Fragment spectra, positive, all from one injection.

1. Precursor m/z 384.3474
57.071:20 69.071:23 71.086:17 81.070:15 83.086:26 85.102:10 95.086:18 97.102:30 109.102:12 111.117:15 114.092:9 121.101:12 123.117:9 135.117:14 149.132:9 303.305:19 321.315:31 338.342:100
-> C23H46NO3+; most likely C23H45NO3 as [M+H]+. No structure assigned. It comes off at 12.0 min.
Ranked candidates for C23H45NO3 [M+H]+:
- 23-amino-23-oxotricosanoic acid, NC(=O)CCCCCCCCCCCCCCCCCCCCCC(=O)O (0.14)
- not listed (0.86)
Fragment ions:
- 338.342: C22H44NO+
- 321.315: C22H41O+
- 303.305: C22H39+
- 149.132: C11H17+
- 135.117: C10H15+
- 123.117: C9H15+
- 121.101: C9H13+
- 114.092: C6H12NO+
- 111.117: C8H15+
- 109.102: C8H13+
- 97.102: C7H13+
- 95.086: C7H11+
- 85.102: C6H13+
- 83.086: C6H11+
- 81.070: C6H9+
- 71.086: C5H11+
- 69.071: C5H9+
- 57.071: C4H9+

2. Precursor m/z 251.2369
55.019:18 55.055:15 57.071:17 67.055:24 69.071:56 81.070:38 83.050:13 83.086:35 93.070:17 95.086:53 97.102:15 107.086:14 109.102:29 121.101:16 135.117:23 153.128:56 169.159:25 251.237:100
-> The ion is C17H31O+. Class: Organooxygen compounds. It comes off at 11.5 min.
Fragment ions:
- 251.237: C17H31O+ precursor
- 169.159: C11H21O+
- 153.128: C10H17O+
- 135.117: C10H15+
- 121.101: C9H13+
- 109.102: C8H13+
- 107.086: C8H11+
- 97.102: C7H13+
- 95.086: C7H11+
- 93.070: C7H9+
- 83.086: C6H11+
- 83.050: C5H7O+
- 81.070: C6H9+
- 69.071: C5H9+
- 67.055: C5H7+
- 57.071: C4H9+
- 55.055: C4H7+
- 55.019: C3H3O+

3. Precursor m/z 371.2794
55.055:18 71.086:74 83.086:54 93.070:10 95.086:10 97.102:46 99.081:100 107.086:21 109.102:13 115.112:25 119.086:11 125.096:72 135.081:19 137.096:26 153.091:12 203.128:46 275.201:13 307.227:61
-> C21H39O5+; most likely C21H38O5 as [M+H]+. No structure assigned. Class: Fatty Acyls. It comes off at 11.6 min.
Fragment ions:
- 275.201: C18H27O2+
- 203.128: C10H19O4+
- 153.091: C9H13O2+
- 137.096: C9H13O+
- 135.081: C9H11O+
- 125.096: C8H13O+
- 119.086: C9H11+
- 115.112: C7H15O+
- 109.102: C8H13+
- 107.086: C8H11+
- 99.081: C6H11O+
- 97.102: C7H13+
- 95.086: C7H11+
- 93.070: C7H9+
- 83.086: C6H11+
- 71.086: C5H11+
- 55.055: C4H7+

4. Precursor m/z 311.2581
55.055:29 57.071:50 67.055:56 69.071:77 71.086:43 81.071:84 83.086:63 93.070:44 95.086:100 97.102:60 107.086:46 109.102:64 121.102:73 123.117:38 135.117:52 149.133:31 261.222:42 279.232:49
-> The ion is C19H35O3+. Class: Glycerolipids. It comes off at 11.7 min.
Fragment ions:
- 279.232: C18H31O2+
- 261.222: C18H29O+
- 149.133: C11H17+
- 135.117: C10H15+
- 123.117: C9H15+
- 121.102: C9H13+
- 109.102: C8H13+
- 107.086: C8H11+
- 97.102: C7H13+
- 95.086: C7H11+
- 93.070: C7H9+
- 83.086: C6H11+
- 81.071: C6H9+
- 71.086: C5H11+
- 69.071: C5H9+
- 67.055: C5H7+
- 57.071: C4H9+
- 55.055: C4H7+

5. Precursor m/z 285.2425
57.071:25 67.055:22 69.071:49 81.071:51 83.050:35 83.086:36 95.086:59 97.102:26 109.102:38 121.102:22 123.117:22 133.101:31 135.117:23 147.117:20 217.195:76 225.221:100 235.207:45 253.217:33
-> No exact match. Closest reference: Methyl 12-hydroxyoctadecanoate, CCCCCCC(O)CCCCCCCCCCC(=O)OC ([M+H]+ 315.2894), shifted by -30.0470 (-C2H6). Ion C17H33O3+, neutral C17H32O3. The link is tentative. It comes off at 11.5 min.
Fragment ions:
- 235.207: C16H27O+
- 217.195: C16H25+
- 147.117: C11H15+
- 135.117: C10H15+
- 133.101: C10H13+
- 123.117: C9H15+
- 121.102: C9H13+
- 109.102: C8H13+
- 97.102: C7H13+
- 95.086: C7H11+
- 83.086: C6H11+
- 83.050: C5H7O+
- 81.071: C6H9+
- 69.071: C5H9+
- 67.055: C5H7+
- 57.071: C4H9+

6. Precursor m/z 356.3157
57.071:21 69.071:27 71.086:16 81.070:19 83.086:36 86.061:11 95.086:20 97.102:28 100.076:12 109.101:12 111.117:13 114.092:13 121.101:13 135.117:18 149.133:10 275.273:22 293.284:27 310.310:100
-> The ion is C21H42NO3+. It comes off at 11.4 min.
Fragment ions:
- 310.310: C20H40NO+
- 293.284: C20H37O+
- 275.273: C20H35+
- 149.133: C11H17+
- 135.117: C10H15+
- 121.101: C9H13+
- 114.092: C6H12NO+
- 111.117: C8H15+
- 109.101: C8H13+
- 100.076: C5H10NO+
- 97.102: C7H13+
- 95.086: C7H11+
- 86.061: C4H8NO+
- 83.086: C6H11+
- 81.070: C6H9+
- 71.086: C5H11+
- 69.071: C5H9+
- 57.071: C4H9+

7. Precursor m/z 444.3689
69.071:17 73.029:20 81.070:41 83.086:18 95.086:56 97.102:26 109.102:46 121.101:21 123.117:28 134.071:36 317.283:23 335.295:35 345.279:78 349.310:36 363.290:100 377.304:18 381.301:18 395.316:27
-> C25H50NO5+; most likely C25H46O5 as [M+NH4]+. No structure assigned. Class: Fatty Acyls. It comes off at 11.9 min.
Fragment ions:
- 395.316: C24H43O4+
- 381.301: C23H41O4+
- 363.290: C23H39O3+
- 345.279: C23H37O2+
- 335.295: C22H39O2+
- 123.117: C9H15+
- 121.101: C9H13+
- 109.102: C8H13+
- 97.102: C7H13+
- 95.086: C7H11+
- 83.086: C6H11+
- 81.070: C6H9+
- 73.029: C3H5O2+
- 69.071: C5H9+

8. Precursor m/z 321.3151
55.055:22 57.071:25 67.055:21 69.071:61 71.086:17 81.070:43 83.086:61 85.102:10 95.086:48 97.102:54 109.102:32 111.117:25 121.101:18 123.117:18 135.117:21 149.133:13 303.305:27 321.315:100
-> The ion is C22H41O+. Class: Fatty Acyls. It comes off at 12.0 min.
Fragment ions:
- 321.315: C22H41O+ precursor
- 303.305: C22H39+
- 149.133: C11H17+
- 135.117: C10H15+
- 123.117: C9H15+
- 121.101: C9H13+
- 111.117: C8H15+
- 109.102: C8H13+
- 97.102: C7H13+
- 95.086: C7H11+
- 85.102: C6H13+
- 83.086: C6H11+
- 81.070: C6H9+
- 71.086: C5H11+
- 69.071: C5H9+
- 67.055: C5H7+
- 57.071: C4H9+
- 55.055: C4H7+

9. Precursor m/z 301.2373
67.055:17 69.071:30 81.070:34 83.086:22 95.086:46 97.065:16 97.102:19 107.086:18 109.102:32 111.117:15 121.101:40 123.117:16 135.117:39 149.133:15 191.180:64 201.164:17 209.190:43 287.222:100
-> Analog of MG 18:1; mass difference -56.0626, -C4H8. That gives C17H32O4 ([M+H]+). The link is tentative. It comes off at 11.3 min.
Fragment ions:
- 209.190: C14H25O+
- 191.180: C14H23+
- 149.133: C11H17+
- 135.117: C10H15+
- 123.117: C9H15+
- 121.101: C9H13+
- 111.117: C8H15+
- 109.102: C8H13+
- 107.086: C8H11+
- 97.102: C7H13+
- 97.065: C6H9O+
- 95.086: C7H11+
- 83.086: C6H11+
- 81.070: C6H9+
- 69.071: C5H9+
- 67.055: C5H7+

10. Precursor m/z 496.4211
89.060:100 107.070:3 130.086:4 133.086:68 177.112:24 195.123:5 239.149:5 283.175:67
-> C26H58NO7+; most likely C26H54O7 as [M+NH4]+. No structure assigned. Class: Organooxygen compounds. It comes off at 11.6 min.
Ranked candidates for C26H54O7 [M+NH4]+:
- 3,6,9,12,15,18-Hexaoxadotriacontan-1-ol, CCCCCCCCCCCCCCOCCOCCOCCOCCOCCOCCO (0.30)
- CCCCCCCCCCCCC(C)OCCOCCOCCOCCOCCOCCO (in silico) (0.07)
- not listed (0.63)
Fragment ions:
- 283.175: C12H27O7+
- 239.149: C10H23O6+
- 195.123: C8H19O5+

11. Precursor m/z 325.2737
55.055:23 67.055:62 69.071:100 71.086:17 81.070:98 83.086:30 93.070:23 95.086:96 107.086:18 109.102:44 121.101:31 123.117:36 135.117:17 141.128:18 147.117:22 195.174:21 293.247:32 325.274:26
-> The ion is C20H37O3+. It comes off at 11.7 min.
Fragment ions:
- 325.274: C20H37O3+ precursor
- 195.174: C13H23O+
- 147.117: C11H15+
- 141.128: C9H17O+
- 135.117: C10H15+
- 123.117: C9H15+
- 121.101: C9H13+
- 109.102: C8H13+
- 107.086: C8H11+
- 95.086: C7H11+
- 93.070: C7H9+
- 83.086: C6H11+
- 81.070: C6H9+
- 71.086: C5H11+
- 69.071: C5H9+
- 67.055: C5H7+
- 55.055: C4H7+

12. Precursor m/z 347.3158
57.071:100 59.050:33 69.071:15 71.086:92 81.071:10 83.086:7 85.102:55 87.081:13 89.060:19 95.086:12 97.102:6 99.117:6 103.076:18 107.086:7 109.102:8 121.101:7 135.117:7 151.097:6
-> C20H43O4+; most likely C20H42O4 as [M+H]+. No structure assigned. Class: Organooxygen compounds. It comes off at 11.7 min.
Fragment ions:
- 151.097: C6H15O4+
- 135.117: C10H15+
- 121.101: C9H13+
- 109.102: C8H13+
- 107.086: C8H11+
- 103.076: C5H11O2+
- 99.117: C7H15+
- 97.102: C7H13+
- 95.086: C7H11+
- 87.081: C5H11O+
- 85.102: C6H13+
- 83.086: C6H11+
- 81.071: C6H9+
- 71.086: C5H11+
- 69.071: C5H9+
- 59.050: C3H7O+
- 57.071: C4H9+

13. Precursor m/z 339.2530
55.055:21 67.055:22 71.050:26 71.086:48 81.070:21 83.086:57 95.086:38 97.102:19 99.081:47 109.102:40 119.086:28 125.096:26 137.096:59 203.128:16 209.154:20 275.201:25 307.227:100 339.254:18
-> The ion is C20H35O4+. It comes off at 11.6 min.
Fragment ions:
- 339.254: C20H35O4+ precursor
- 307.227: C19H31O3+
- 275.201: C18H27O2+
- 209.154: C13H21O2+
- 203.128: C10H19O4+
- 137.096: C9H13O+
- 125.096: C8H13O+
- 119.086: C9H11+
- 109.102: C8H13+
- 99.081: C6H11O+
- 97.102: C7H13+
- 95.086: C7H11+
- 83.086: C6H11+
- 81.070: C6H9+
- 71.086: C5H11+
- 71.050: C4H7O+
- 67.055: C5H7+
- 55.055: C4H7+

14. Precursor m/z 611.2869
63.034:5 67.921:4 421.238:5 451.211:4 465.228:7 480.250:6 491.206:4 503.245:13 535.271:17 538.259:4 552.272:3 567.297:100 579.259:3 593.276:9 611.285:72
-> C35H39N4O6+; most likely C35H38N4O6 as [M+H]+. No structure assigned. Class: Tetrapyrroles and derivatives. It comes off at 11.7 min.
Ranked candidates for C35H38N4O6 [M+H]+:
- CCC1c2cc3[nH]c4c(c3C)C(=O)C(C(=O)O)c4c3nc(cc4[nH]c(cc(n2)C1C)c(C(C)=O)c4C)C(C)C3CCC(=O)OC (0.19)
- CCC1c2cc3[nH]c4c(c3C)C(=O)C(C(=O)OC)c4c3nc(cc4[nH]c(cc(n2)C1C)c(C(C)=O)c4C)C(C)C3CCC(=O)O (0.04)
- not listed (0.77)
Fragment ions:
- 611.285: C35H39N4O6+ precursor
- 567.297: C34H39N4O4+
- 535.271: C33H35N4O3+
- 480.250: C27H34N3O5+
- 465.228: C28H33O6+
- 421.238: C27H33O4+

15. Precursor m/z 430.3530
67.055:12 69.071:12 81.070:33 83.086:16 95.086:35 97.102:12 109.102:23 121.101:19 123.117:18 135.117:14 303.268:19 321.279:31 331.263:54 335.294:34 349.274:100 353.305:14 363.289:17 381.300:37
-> C24H48NO5+; most likely C24H44O5 as [M+NH4]+. No structure assigned. It comes off at 11.6 min.
Fragment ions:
- 381.300: C23H41O4+
- 353.305: C22H41O3+
- 349.274: C22H37O3+
- 335.294: C22H39O2+
- 321.279: C21H37O2+
- 303.268: C21H35O+
- 135.117: C10H15+
- 123.117: C9H15+
- 121.101: C9H13+
- 109.102: C8H13+
- 97.102: C7H13+
- 95.086: C7H11+
- 83.086: C6H11+
- 81.070: C6H9+
- 69.071: C5H9+
- 67.055: C5H7+

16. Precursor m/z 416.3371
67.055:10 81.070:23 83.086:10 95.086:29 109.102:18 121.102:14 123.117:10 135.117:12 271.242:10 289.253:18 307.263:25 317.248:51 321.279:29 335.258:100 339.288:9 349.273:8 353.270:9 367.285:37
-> C23H46NO5+; most likely C23H42O5 as [M+NH4]+. No structure assigned. It comes off at 11.4 min.
Fragment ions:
- 367.285: C22H39O4+
- 353.270: C21H37O4+
- 335.258: C21H35O3+
- 321.279: C21H37O2+
- 317.248: C21H33O2+
- 307.263: C20H35O2+
- 289.253: C20H33O+
- 271.242: C20H31+
- 135.117: C10H15+
- 123.117: C9H15+
- 121.102: C9H13+
- 109.102: C8H13+
- 95.086: C7H11+
- 83.086: C6H11+
- 81.070: C6H9+
- 67.055: C5H7+

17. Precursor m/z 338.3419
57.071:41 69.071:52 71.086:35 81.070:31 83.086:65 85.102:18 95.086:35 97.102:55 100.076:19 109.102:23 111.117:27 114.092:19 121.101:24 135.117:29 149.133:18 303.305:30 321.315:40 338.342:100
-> The ion is C22H44NO+. Class: Fatty Acyls. It comes off at 11.9 min.
Fragment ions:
- 338.342: C22H44NO+ precursor
- 303.305: C22H39+
- 149.133: C11H17+
- 135.117: C10H15+
- 121.101: C9H13+
- 114.092: C6H12NO+
- 111.117: C8H15+
- 109.102: C8H13+
- 100.076: C5H10NO+
- 97.102: C7H13+
- 95.086: C7H11+
- 85.102: C6H13+
- 83.086: C6H11+
- 81.070: C6H9+
- 71.086: C5H11+
- 69.071: C5H9+
- 57.071: C4H9+

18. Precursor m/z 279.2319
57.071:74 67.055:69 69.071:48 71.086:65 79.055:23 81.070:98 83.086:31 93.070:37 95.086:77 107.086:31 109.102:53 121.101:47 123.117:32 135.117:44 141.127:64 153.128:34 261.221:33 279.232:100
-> The ion is C18H31O2+. It comes off at 11.3 min.
Fragment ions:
- 279.232: C18H31O2+ precursor
- 261.221: C18H29O+
- 153.128: C10H17O+
- 141.127: C9H17O+
- 135.117: C10H15+
- 123.117: C9H15+
- 121.101: C9H13+
- 109.102: C8H13+
- 107.086: C8H11+
- 95.086: C7H11+
- 93.070: C7H9+
- 83.086: C6H11+
- 81.070: C6H9+
- 79.055: C6H7+
- 71.086: C5H11+
- 69.071: C5H9+
- 67.055: C5H7+
- 57.071: C4H9+

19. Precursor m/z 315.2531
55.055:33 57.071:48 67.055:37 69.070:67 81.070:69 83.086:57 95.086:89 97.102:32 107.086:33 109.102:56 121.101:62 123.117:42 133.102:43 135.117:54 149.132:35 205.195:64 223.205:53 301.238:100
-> C18H35O4+; most likely C18H34O4 as [M+H]+. No structure assigned. It comes off at 11.6 min.
Fragment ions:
- 301.238: C17H33O4+
- 223.205: C15H27O+
- 205.195: C15H25+
- 149.132: C11H17+
- 135.117: C10H15+
- 133.102: C10H13+
- 123.117: C9H15+
- 121.101: C9H13+
- 109.102: C8H13+
- 107.086: C8H11+
- 97.102: C7H13+
- 95.086: C7H11+
- 83.086: C6H11+
- 81.070: C6H9+
- 69.070: C5H9+
- 67.055: C5H7+
- 57.071: C4H9+
- 55.055: C4H7+

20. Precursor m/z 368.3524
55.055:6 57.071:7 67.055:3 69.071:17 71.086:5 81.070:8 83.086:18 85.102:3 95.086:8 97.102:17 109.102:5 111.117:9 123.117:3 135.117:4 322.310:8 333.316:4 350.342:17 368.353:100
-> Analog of FA 22:1; mass difference +29.0265, +CH3N. So [M+H]+ of C23H45NO2. The formula is firmer than the structure. It comes off at 11.5 min.
Fragment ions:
- 368.353: C23H46NO2+ precursor
- 350.342: C23H44NO+
- 135.117: C10H15+
- 123.117: C9H15+
- 111.117: C8H15+
- 109.102: C8H13+
- 97.102: C7H13+
- 95.086: C7H11+
- 85.102: C6H13+
- 83.086: C6H11+
- 81.070: C6H9+
- 71.086: C5H11+
- 69.071: C5H9+
- 67.055: C5H7+
- 57.071: C4H9+
- 55.055: C4H7+

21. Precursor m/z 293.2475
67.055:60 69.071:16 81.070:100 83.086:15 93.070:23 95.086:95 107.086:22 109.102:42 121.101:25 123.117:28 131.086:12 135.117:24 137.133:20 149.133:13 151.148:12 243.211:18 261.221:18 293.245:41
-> The ion is C19H33O2+. Class: Fatty Acyls. It comes off at 11.7 min.
Fragment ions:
- 261.221: C18H29O+
- 243.211: C18H27+
- 151.148: C11H19+
- 149.133: C11H17+
- 137.133: C10H17+
- 135.117: C10H15+
- 131.086: C10H11+
- 123.117: C9H15+
- 121.101: C9H13+
- 109.102: C8H13+
- 107.086: C8H11+
- 95.086: C7H11+
- 93.070: C7H9+
- 83.086: C6H11+
- 81.070: C6H9+
- 69.071: C5H9+
- 67.055: C5H7+

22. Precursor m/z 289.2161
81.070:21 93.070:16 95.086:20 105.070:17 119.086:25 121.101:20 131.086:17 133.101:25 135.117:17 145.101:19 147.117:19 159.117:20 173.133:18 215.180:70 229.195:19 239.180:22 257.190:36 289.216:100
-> The ion is C19H29O2+. It comes off at 11.4 min.
Fragment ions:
- 289.216: C19H29O2+ precursor
- 257.190: C18H25O+
- 239.180: C18H23+
- 229.195: C17H25+
- 215.180: C16H23+
- 173.133: C13H17+
- 159.117: C12H15+
- 147.117: C11H15+
- 145.101: C11H13+
- 135.117: C10H15+
- 133.101: C10H13+
- 131.086: C10H11+
- 121.101: C9H13+
- 119.086: C9H11+
- 105.070: C8H9+
- 95.086: C7H11+
- 93.070: C7H9+
- 81.070: C6H9+

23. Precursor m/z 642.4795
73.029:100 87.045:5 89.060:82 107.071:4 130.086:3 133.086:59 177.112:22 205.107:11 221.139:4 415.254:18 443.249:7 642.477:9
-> C32H68NO11+; most likely C32H64O11 as [M+NH4]+. No structure assigned. It comes off at 11.5 min.
Ranked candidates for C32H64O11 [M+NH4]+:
- CCCCCCCCCCCCCOCCOCCOCCOCCOCCOCCOCCOCCOCCOC=O (in silico) (0.15)
- CCCCCCCCCCCCCOCCOCCOCCOCCOCCOCCOCCOCCOCCC(=O)O (0.05)
- not listed (0.80)
Fragment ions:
- 642.477: C32H68NO11+ precursor
- 443.249: C19H39O11+
- 415.254: C18H39O10+
- 221.139: C10H21O5+
- 205.107: C9H17O5+
- 177.112: C8H17O4+
- 133.086: C6H13O3+
- 107.071: C4H11O3+
- 89.060: C4H9O2+
- 87.045: C4H7O2+
- 73.029: C3H5O2+

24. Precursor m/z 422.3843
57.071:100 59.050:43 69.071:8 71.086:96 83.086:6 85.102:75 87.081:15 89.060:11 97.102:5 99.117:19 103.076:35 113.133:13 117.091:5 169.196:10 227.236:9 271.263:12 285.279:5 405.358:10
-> C23H52NO5+; most likely C23H48O5 as [M+NH4]+. No structure assigned. Class: Organooxygen compounds. It comes off at 11.9 min.
Fragment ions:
- 405.358: C23H49O5+
- 169.196: C12H25+
- 117.091: C6H13O2+
- 113.133: C8H17+
- 103.076: C5H11O2+
- 99.117: C7H15+
- 97.102: C7H13+
- 87.081: C5H11O+
- 85.102: C6H13+
- 83.086: C6H11+
- 71.086: C5H11+
- 69.071: C5H9+
- 59.050: C3H7O+
- 57.071: C4H9+

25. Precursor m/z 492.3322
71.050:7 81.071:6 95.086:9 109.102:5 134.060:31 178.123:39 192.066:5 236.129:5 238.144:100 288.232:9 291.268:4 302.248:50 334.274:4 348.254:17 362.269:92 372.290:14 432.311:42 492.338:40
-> Best ion formula, uncertain: C28H46NO6+. It comes off at 11.5 min.
Fragment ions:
- 492.338: C28H46NO6+ precursor
- 432.311: C26H42NO4+
- 372.290: C24H38NO2+
- 362.269: C22H36NO3+
- 348.254: C21H34NO3+
- 334.274: C21H36NO2+
- 302.248: C20H32NO+
- 288.232: C19H30NO+
- 238.144: C13H20NO3+
- 236.129: C13H18NO3+
- 192.066: C10H10NO3+
- 178.123: C11H16NO+
- 134.060: C8H8NO+
- 109.102: C8H13+
- 95.086: C7H11+
- 81.071: C6H9+
- 71.050: C4H7O+

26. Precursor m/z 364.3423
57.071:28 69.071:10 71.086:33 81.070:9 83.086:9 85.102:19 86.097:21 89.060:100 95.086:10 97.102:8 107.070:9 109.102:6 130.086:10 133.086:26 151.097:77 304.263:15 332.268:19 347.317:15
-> The ion is C20H46NO4+. Class: Organooxygen compounds. It comes off at 11.7 min.
Fragment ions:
- 347.317: C20H43O4+
- 151.097: C6H15O4+
- 109.102: C8H13+
- 107.070: C4H11O3+
- 97.102: C7H13+
- 95.086: C7H11+
- 85.102: C6H13+
- 83.086: C6H11+
- 81.070: C6H9+
- 71.086: C5H11+
- 69.071: C5H9+
- 57.071: C4H9+

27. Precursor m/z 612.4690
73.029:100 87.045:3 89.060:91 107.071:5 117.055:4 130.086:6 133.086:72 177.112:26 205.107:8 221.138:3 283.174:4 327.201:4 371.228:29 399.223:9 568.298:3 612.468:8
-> C31H66NO10+; most likely C31H62O10 as [M+NH4]+. No structure assigned. It comes off at 11.8 min.
Fragment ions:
- 612.468: C31H66NO10+ precursor
- 399.223: C17H35O10+
- 371.228: C16H35O9+
- 205.107: C9H17O5+
- 177.112: C8H17O4+
- 133.086: C6H13O3+
- 117.055: C5H9O3+
- 107.071: C4H11O3+
- 89.060: C4H9O2+
- 73.029: C3H5O2+

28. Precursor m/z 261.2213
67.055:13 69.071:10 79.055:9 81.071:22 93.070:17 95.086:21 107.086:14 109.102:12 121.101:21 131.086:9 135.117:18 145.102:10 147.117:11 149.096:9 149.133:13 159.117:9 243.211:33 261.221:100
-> The ion is C18H29O+. Class: Fatty Acyls. It comes off at 11.5 min.
Fragment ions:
- 261.221: C18H29O+ precursor
- 243.211: C18H27+
- 159.117: C12H15+
- 149.133: C11H17+
- 149.096: C10H13O+
- 147.117: C11H15+
- 145.102: C11H13+
- 135.117: C10H15+
- 131.086: C10H11+
- 121.101: C9H13+
- 109.102: C8H13+
- 107.086: C8H11+
- 95.086: C7H11+
- 93.070: C7H9+
- 81.071: C6H9+
- 79.055: C6H7+
- 69.071: C5H9+
- 67.055: C5H7+

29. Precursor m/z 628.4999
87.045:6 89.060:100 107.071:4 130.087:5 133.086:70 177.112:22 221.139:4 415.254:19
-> C32H70NO10+; most likely C32H66O10 as [M+NH4]+. No structure assigned. Class: Organooxygen compounds. It comes off at 11.5 min.
Ranked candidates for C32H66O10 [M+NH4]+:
- CCCCCCCCCCCCCCOCCOCCOCCOCCOCCOCCOCCOCCOCCO (0.50)
- not listed (0.50)
Fragment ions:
- 415.254: C18H39O10+
- 177.112: C8H17O4+
- 133.086: C6H13O3+
- 107.071: C4H11O3+
- 89.060: C4H9O2+
- 87.045: C4H7O2+

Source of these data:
Source given for the study: dissolved organic matter
Instrument: Q Exactive Plus
Preparation in this study: Solid-phase extraction (PPL) of DOM; LC-MS/MS on Q Exactive Plus, positive mode, MS2 acquisition.
Run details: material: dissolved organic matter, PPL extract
Data set: NIOZ data for DOM interlaboratory study
